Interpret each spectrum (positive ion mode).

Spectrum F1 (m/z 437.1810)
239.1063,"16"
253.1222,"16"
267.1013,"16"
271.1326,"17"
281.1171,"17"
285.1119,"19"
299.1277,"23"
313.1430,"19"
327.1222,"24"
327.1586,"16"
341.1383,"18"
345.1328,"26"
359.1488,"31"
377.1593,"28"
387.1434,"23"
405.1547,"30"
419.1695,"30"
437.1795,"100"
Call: Likely formula C22H28O9 ([M+H]+, ion C22H29O9+). (p = 0.93). tR 7.1 min.
Peak assignments: 239.1063 = C16H15O2+ (C6H14O7 lost); 253.1222 = C17H17O2+ (C5H12O7 lost); 271.1326 = C17H19O3+ (C5H10O6 lost); 285.1119 = C17H17O4+ (C5H12O5 lost); 299.1277 = C18H19O4+ (C4H10O5 lost); 313.1430 = C19H21O4+ (C3H8O5 lost); 327.1222 = C19H19O5+ (C3H10O4 lost); 327.1586 = C20H23O4+ (C2H6O5 lost); 341.1383 = C20H21O5+ (C2H8O4 lost); 345.1328 = C19H21O6+ (C3H8O3 lost); 359.1488 = C20H23O6+ (C2H6O3 lost); 377.1593 = C20H25O7+ (C2H4O2 lost); 387.1434 = C21H23O7+ (CH6O2 lost); 405.1547 = C21H25O8+ (CH4O lost); 419.1695 = C22H27O8+ (H2O lost); 437.1795 = C22H29O9+ precursor

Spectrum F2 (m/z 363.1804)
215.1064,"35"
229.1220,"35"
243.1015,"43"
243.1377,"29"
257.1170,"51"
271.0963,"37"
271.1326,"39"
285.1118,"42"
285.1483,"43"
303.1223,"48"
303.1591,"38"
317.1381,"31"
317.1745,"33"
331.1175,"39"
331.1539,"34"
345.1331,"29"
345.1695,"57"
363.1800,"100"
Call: Likely formula C20H26O6 ([M+H]+, ion C20H27O6+). (p = 0.84). tR 7.1 min.
Peak assignments: 215.1064 = C14H15O2+ (C6H12O4 lost); 229.1220 = C15H17O2+ (C5H10O4 lost); 243.1015 = C15H15O3+ (C5H12O3 lost); 243.1377 = C16H19O2+ (C4H8O4 lost); 257.1170 = C16H17O3+ (C4H10O3 lost); 271.1326 = C17H19O3+ (C3H8O3 lost); 285.1118 = C17H17O4+ (C3H10O2 lost); 285.1483 = C18H21O3+ (C2H6O3 lost); 303.1223 = C17H19O5+ (C3H8O lost); 303.1591 = C18H23O4+ (C2H4O2 lost); 317.1381 = C18H21O5+ (C2H6O lost); 317.1745 = C19H25O4+ (CH2O2 lost); 331.1539 = C19H23O5+ (CH4O lost); 345.1695 = C20H25O5+ (H2O lost); 363.1800 = C20H27O6+ precursor

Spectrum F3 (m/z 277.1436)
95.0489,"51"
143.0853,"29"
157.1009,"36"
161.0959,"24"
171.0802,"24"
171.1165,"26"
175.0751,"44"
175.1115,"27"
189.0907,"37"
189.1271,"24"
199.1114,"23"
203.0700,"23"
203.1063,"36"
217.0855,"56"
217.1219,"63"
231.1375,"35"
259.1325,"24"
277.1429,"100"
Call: Composition C16H21O4+; not identified further. (p = 1.00). tR 7.1 min.
Peak assignments: 95.0489 = C6H7O+ (C10H14O3 lost); 143.0853 = C11H11+ (C5H10O4 lost); 157.1009 = C12H13+ (C4H8O4 lost); 161.0959 = C11H13O+ (C5H8O3 lost); 171.0802 = C12H11O+ (C4H10O3 lost); 171.1165 = C13H15+ (C3H6O4 lost); 175.0751 = C11H11O2+ (C5H10O2 lost); 175.1115 = C12H15O+ (C4H6O3 lost); 189.0907 = C12H13O2+ (C4H8O2 lost); 189.1271 = C13H17O+ (C3H4O3 lost); 199.1114 = C14H15O+ (C2H6O3 lost); 203.0700 = C12H11O3+ (C4H10O lost); 203.1063 = C13H15O2+ (C3H6O2 lost); 217.0855 = C13H13O3+ (C3H8O lost); 217.1219 = C14H17O2+ (C2H4O2 lost); 231.1375 = C15H19O2+ (CH2O2 lost); 259.1325 = C16H19O3+ (H2O lost); 277.1429 = C16H21O4+ precursor

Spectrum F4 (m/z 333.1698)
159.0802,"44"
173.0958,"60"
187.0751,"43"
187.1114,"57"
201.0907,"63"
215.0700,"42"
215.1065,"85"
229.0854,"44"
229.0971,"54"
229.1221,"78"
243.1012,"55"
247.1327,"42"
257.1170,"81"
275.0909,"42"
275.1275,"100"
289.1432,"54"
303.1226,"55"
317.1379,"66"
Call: Composition C19H25O5+; not identified further. (p = 0.99). tR 7.1 min.
Peak assignments: 159.0802 = C11H11O+ (C8H14O4 lost); 173.0958 = C12H13O+ (C7H12O4 lost); 187.0751 = C12H11O2+ (C7H14O3 lost); 187.1114 = C13H15O+ (C6H10O4 lost); 201.0907 = C13H13O2+ (C6H12O3 lost); 215.0700 = C13H11O3+ (C6H14O2 lost); 215.1065 = C14H15O2+ (C5H10O3 lost); 229.0854 = C14H13O3+ (C5H12O2 lost); 229.1221 = C15H17O2+ (C4H8O3 lost); 243.1012 = C15H15O3+ (C4H10O2 lost); 247.1327 = C15H19O3+ (C4H6O2 lost); 257.1170 = C16H17O3+ (C3H8O2 lost); 275.0909 = C15H15O5+ (C4H10 lost); 275.1275 = C16H19O4+ (C3H6O lost); 289.1432 = C17H21O4+ (C2H4O lost); 303.1226 = C17H19O5+ (C2H6 lost); 317.1379 = C18H21O5+ (CH4 lost)

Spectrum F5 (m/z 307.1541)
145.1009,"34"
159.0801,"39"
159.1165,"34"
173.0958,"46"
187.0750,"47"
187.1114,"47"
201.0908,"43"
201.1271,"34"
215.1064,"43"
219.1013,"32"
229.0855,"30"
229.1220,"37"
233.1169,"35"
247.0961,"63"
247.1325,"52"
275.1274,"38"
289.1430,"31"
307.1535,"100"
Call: Composition C17H23O5+; not identified further. (p = 1.00). tR 7.1 min.
Peak assignments: 145.1009 = C11H13+ (C6H10O5 lost); 159.0801 = C11H11O+ (C6H12O4 lost); 159.1165 = C12H15+ (C5H8O5 lost); 173.0958 = C12H13O+ (C5H10O4 lost); 187.0750 = C12H11O2+ (C5H12O3 lost); 187.1114 = C13H15O+ (C4H8O4 lost); 201.0908 = C13H13O2+ (C4H10O3 lost); 201.1271 = C14H17O+ (C3H6O4 lost); 215.1064 = C14H15O2+ (C3H8O3 lost); 219.1013 = C13H15O3+ (C4H8O2 lost); 229.0855 = C14H13O3+ (C3H10O2 lost); 229.1220 = C15H17O2+ (C2H6O3 lost); 233.1169 = C14H17O3+ (C3H6O2 lost); 247.0961 = C14H15O4+ (C3H8O lost); 247.1325 = C15H19O3+ (C2H4O2 lost); 275.1274 = C16H19O4+ (CH4O lost); 289.1430 = C17H21O4+ (H2O lost); 307.1535 = C17H23O5+ precursor

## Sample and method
Mass spectrometer: Orbitrap Fusion Lumos
Preparation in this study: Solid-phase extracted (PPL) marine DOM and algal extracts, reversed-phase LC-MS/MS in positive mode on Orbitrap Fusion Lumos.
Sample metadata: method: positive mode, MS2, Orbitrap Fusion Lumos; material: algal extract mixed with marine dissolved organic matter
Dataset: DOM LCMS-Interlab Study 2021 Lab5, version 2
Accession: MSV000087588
